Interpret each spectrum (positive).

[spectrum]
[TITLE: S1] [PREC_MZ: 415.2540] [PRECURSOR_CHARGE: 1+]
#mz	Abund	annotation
87.0442	5.6	C4H7O2+
89.0598	100.0	C4H9O2+
133.0860	54.0	C6H13O3+
177.1122	12.7	C8H17O4+
380.1404	2.3
415.2510	2.2	C18H39O10+ precursor
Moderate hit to Nonaethylene glycol, OCCOCCOCCOCCOCCOCCOCCOCCOCCO; C18H38O10 as [M+H]+. The formula is firmer than the structure. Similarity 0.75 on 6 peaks. Retention 3.9 min.

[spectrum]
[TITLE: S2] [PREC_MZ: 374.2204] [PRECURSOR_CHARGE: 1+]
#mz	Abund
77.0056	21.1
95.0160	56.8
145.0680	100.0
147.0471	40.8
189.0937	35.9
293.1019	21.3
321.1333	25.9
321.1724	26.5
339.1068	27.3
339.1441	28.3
Unknown. Retention 4.0 min.

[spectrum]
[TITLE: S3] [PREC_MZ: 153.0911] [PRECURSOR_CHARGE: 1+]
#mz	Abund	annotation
91.0543	4.6	C7H7+
93.0335	26.1	C6H5O+
93.0699	37.9	C7H9+
107.0856	4.9	C8H11+
110.0363	6.7
111.0440	100.0	C6H7O2+
111.0804	43.1	C7H11O+
125.0597	63.3	C7H9O2+
135.0804	8.0	C9H11O+
153.0909	11.0	C9H13O2+ precursor
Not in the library, but it fragments like 2-Methyl-5-(prop-1-en-2-yl)cyclohex-3-enone (C=C(C)C1C=CC(C)C(=O)C1) offset by +1.9793 = +O -CH2. So [M+H]+ of C9H12O2. The link is tentative. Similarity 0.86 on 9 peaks. Retention 4.3 min.

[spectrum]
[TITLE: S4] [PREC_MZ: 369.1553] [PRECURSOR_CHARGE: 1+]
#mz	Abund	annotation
81.0701	10.5	C6H9+
83.0493	100.0	C5H7O+
85.0649	7.9	C5H9O+
87.0442	18.0	C4H7O2+
99.0441	7.8	C5H7O2+
101.0598	17.6	C5H9O2+
127.0754	28.4	C7H11O2+
129.0910	12.5	C7H13O2+
141.0910	24.0	C8H13O2+
159.1017	15.0	C8H15O3+
Tentative composition C18H25O8+. Estimated probability 0.72. Retention 4.8 min.

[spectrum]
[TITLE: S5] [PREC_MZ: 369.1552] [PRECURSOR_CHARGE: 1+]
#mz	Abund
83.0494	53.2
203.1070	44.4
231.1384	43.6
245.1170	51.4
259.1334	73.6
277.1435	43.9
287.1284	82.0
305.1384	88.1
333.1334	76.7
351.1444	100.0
Unassigned. Retention 5.2 min.

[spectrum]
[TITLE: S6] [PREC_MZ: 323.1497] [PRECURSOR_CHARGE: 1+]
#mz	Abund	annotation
83.0494	71.3	C5H7O+
99.0442	100.0	C5H7O2+
101.0599	34.1	C5H9O2+
127.0756	43.8	C7H11O2+
217.1227	25.8	C14H17O2+
259.1331	42.6	C16H19O3+
277.1442	26.5	C16H21O4+
287.1280	32.1	C17H19O4+
305.1390	41.6	C17H21O5+
323.1489	71.2	C17H23O6+ precursor
Ion formula C17H23O6+; adduct and structure open. Estimated probability 0.97. Retention 5.2 min.

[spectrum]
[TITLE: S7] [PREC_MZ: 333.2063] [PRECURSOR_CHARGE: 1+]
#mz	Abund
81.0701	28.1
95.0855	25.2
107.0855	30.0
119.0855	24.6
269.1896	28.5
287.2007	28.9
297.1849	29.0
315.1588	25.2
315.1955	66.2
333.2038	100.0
Unassigned. Retention 8.7 min.

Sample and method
Source given for the study: environmental samples
MS platform: Q Exactive
Preparation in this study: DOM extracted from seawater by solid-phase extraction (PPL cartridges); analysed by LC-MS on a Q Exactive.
Method: Q Exactive LC-MS
Extract: solid-phase extraction (PPL)
Material: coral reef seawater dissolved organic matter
Setting: coral reef
Title: DOM - Curacao Coral Reef
